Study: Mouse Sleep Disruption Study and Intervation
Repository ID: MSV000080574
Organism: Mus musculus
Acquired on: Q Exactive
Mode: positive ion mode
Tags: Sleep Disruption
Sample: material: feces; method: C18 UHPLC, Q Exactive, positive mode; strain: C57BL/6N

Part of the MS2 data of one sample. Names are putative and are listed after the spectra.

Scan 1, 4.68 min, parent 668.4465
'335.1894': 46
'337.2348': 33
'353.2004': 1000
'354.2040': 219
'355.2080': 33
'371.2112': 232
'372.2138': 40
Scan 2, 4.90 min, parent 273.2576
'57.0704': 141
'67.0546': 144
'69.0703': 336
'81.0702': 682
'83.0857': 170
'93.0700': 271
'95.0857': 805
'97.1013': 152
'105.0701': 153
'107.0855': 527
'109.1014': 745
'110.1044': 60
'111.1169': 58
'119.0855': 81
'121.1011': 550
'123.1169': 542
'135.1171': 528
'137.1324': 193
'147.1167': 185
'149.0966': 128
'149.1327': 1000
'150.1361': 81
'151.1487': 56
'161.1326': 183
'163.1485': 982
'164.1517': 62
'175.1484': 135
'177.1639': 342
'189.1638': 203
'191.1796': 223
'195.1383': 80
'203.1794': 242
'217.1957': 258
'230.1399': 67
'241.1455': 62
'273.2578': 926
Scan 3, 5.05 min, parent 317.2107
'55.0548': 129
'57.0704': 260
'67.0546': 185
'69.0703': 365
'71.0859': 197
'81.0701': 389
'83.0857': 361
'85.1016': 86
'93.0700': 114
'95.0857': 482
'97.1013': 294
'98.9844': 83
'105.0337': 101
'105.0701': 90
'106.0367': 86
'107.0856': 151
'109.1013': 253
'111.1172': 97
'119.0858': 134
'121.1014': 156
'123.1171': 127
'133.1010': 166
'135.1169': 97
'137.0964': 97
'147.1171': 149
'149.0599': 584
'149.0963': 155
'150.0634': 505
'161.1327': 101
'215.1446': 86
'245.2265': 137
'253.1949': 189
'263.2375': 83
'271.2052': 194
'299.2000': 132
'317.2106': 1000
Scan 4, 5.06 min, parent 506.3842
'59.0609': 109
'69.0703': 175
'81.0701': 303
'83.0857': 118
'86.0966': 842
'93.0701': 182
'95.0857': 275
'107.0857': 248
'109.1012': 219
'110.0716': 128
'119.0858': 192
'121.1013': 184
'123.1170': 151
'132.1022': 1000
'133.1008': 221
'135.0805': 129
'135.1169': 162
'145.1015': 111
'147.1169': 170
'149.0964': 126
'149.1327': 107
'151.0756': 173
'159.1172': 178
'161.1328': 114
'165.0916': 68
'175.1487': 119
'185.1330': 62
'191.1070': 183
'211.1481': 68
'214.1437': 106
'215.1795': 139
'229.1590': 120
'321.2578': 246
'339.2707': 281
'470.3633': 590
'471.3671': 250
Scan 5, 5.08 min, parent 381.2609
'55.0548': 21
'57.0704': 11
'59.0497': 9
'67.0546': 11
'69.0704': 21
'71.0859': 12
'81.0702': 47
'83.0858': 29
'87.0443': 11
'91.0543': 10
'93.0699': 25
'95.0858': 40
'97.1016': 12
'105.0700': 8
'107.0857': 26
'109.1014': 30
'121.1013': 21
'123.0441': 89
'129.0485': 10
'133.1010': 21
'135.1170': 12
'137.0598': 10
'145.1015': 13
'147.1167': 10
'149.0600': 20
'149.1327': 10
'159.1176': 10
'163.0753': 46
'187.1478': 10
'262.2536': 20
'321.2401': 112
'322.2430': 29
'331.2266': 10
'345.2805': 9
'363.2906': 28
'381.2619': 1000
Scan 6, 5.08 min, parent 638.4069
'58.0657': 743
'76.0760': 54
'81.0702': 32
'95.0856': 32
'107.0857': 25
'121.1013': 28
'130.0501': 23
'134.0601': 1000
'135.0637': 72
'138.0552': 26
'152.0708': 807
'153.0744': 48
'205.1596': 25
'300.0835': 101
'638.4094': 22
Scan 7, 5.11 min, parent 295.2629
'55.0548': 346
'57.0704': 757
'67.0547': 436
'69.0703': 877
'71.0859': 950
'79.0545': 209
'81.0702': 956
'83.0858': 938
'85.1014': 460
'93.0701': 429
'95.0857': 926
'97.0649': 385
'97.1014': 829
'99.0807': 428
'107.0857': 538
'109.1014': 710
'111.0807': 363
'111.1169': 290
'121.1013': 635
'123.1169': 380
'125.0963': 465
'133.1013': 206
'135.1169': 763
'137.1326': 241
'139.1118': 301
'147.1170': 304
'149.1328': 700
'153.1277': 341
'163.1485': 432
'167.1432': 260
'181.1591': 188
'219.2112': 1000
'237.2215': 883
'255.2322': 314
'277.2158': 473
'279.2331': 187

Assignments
1 (668.4465): No confident match or formula.
2 (273.2576): The ion is C20H33+.
Peak assignments: 57.0704 C4H9+; 67.0546 C5H7+; 69.0703 C5H9+; 81.0702 C6H9+; 83.0857 C6H11+; 93.0700 C7H9+; 95.0857 C7H11+; 97.1013 C7H13+; 105.0701 C8H9+; 107.0855 C8H11+; 109.1014 C8H13+; 111.1169 C8H15+; 119.0855 C9H11+; 121.1011 C9H13+; 123.1169 C9H15+; 135.1171 C10H15+; 137.1324 C10H17+; 147.1167 C11H15+; 149.1327 C11H17+; 151.1487 C11H19+; 161.1326 C12H17+; 163.1485 C12H19+; 175.1484 C13H19+ loss of C7H14; 177.1639 C13H21+ loss of C7H12; 189.1638 C14H21+ loss of C6H12; 191.1796 C14H23+ loss of C6H10; 203.1794 C15H23+ loss of C5H10; 217.1957 C16H25+ loss of C4H8; 273.2578 precursor
3 (317.2107): The ion is C20H29O3+.
Candidates, with the chance of each: CC(C)(O)c1ccc2c(c1)CCC1C(C)(C(=O)O)CCCC21C as [M+H]+ 0.48; CC1(C(=O)O)CCCC2(C)C3CCC4CC3(CCC12)CC4C(=O)O as [M+H-H2O]+ 0.13; CC(C)c1ccc2c(c1)C(O)CC1C(C)(C(=O)O)CCCC21C as [M+H]+ 0.05; C=C1C(=O)C23CCC4C(C)(C(=O)O)CCCC4(C)C2CCC1C3 as [M+H]+ 0.03; not listed 0.31
Peak assignments: 55.0548 C4H7+; 57.0704 C4H9+; 67.0546 C5H7+; 69.0703 C5H9+; 71.0859 C5H11+; 81.0701 C6H9+; 83.0857 C6H11+; 85.1016 C6H13+; 93.0700 C7H9+; 95.0857 C7H11+; 97.1013 C7H13+; 105.0337 C7H5O+; 105.0701 C8H9+; 107.0856 C8H11+; 109.1013 C8H13+; 111.1172 C8H15+; 119.0858 C9H11+; 121.1014 C9H13+; 123.1171 C9H15+; 133.1010 C10H13+; 135.1169 C10H15+; 137.0964 C9H13O+; 147.1171 C11H15+; 149.0599 C9H9O2+; 149.0963 C10H13O+; 161.1327 C12H17+; 245.2265 C18H29+ loss of C2O3; 253.1949 C19H25+ loss of CH2O2 + H2O; 271.2052 C19H27O+ loss of CH2O2; 299.2000 C20H27O2+ loss of H2O; 317.2106 precursor
4 (506.3842): Ion formula probably C30H52NO5+. This ion alone may not settle the call.
Peak assignments: 69.0703 C5H9+; 81.0701 C6H9+; 83.0857 C6H11+; 93.0701 C7H9+; 95.0857 C7H11+; 107.0857 C8H11+; 109.1012 C8H13+; 119.0858 C9H11+; 121.1013 C9H13+; 123.1170 C9H15+; 133.1008 C10H13+; 135.0805 C9H11O+; 135.1169 C10H15+; 145.1015 C11H13+; 147.1169 C11H15+; 149.0964 C10H13O+; 149.1327 C11H17+; 151.0756 C9H11O2+; 159.1172 C12H15+; 161.1328 C12H17+; 165.0916 C10H13O2+; 175.1487 C13H19+; 185.1330 C14H17+; 191.1070 C12H15O2+; 211.1481 C16H19+; 214.1437 C11H20NO3+; 215.1795 C16H23+; 229.1590 C16H21O+; 470.3633 C30H48NO3+ loss of 2 H2O
5 (381.2609): The ion is C20H38NaO5+. This ion alone may not settle the call.
Peak assignments: 55.0548 C4H7+; 57.0704 C4H9+; 59.0497 C3H7O+; 67.0546 C5H7+; 69.0704 C5H9+; 71.0859 C5H11+; 81.0702 C6H9+; 83.0858 C6H11+; 87.0443 C4H7O2+; 91.0543 C7H7+; 93.0699 C7H9+; 95.0858 C7H11+; 97.1016 C7H13+; 105.0700 C8H9+; 107.0857 C8H11+; 109.1014 C8H13+; 121.1013 C9H13+; 123.0441 C7H7O2+; 133.1010 C10H13+; 135.1170 C10H15+; 137.0598 C8H9O2+; 145.1015 C11H13+; 147.1167 C11H15+; 149.0600 C9H9O2+; 149.1327 C11H17+; 159.1176 C12H15+; 163.0753 C10H11O2+; 187.1478 C14H19+; 321.2401 C18H34NaO3+ loss of C2H4O2; 381.2619 precursor
6 (638.4069): The ion is C38H56NO7+.
Peak assignments: 58.0657 C3H8N+; 76.0760 C3H10NO+; 134.0601 C8H8NO+; 152.0708 C8H10NO2+; 638.4094 precursor
7 (295.2629): The ion is C19H35O2+.
Peak assignments: 55.0548 C4H7+; 57.0704 C4H9+; 67.0547 C5H7+; 69.0703 C5H9+; 71.0859 C5H11+; 79.0545 C6H7+; 81.0702 C6H9+; 83.0858 C6H11+; 85.1014 C6H13+; 93.0701 C7H9+; 95.0857 C7H11+; 97.0649 C6H9O+; 97.1014 C7H13+; 99.0807 C6H11O+; 107.0857 C8H11+; 109.1014 C8H13+; 111.0807 C7H11O+; 111.1169 C8H15+; 121.1013 C9H13+; 123.1169 C9H15+; 125.0963 C8H13O+; 133.1013 C10H13+; 135.1169 C10H15+; 137.1326 C10H17+; 139.1118 C9H15O+; 147.1170 C11H15+; 149.1328 C11H17+; 153.1277 C10H17O+; 163.1485 C12H19+; 167.1432 C11H19O+; 181.1591 C12H21O+; 219.2112 C16H27+ loss of C3H8O2; 237.2215 C16H29O+ loss of C3H6O; 255.2322 C16H31O2+ loss of C3H4; 279.2331 C18H31O2+ loss of CH4
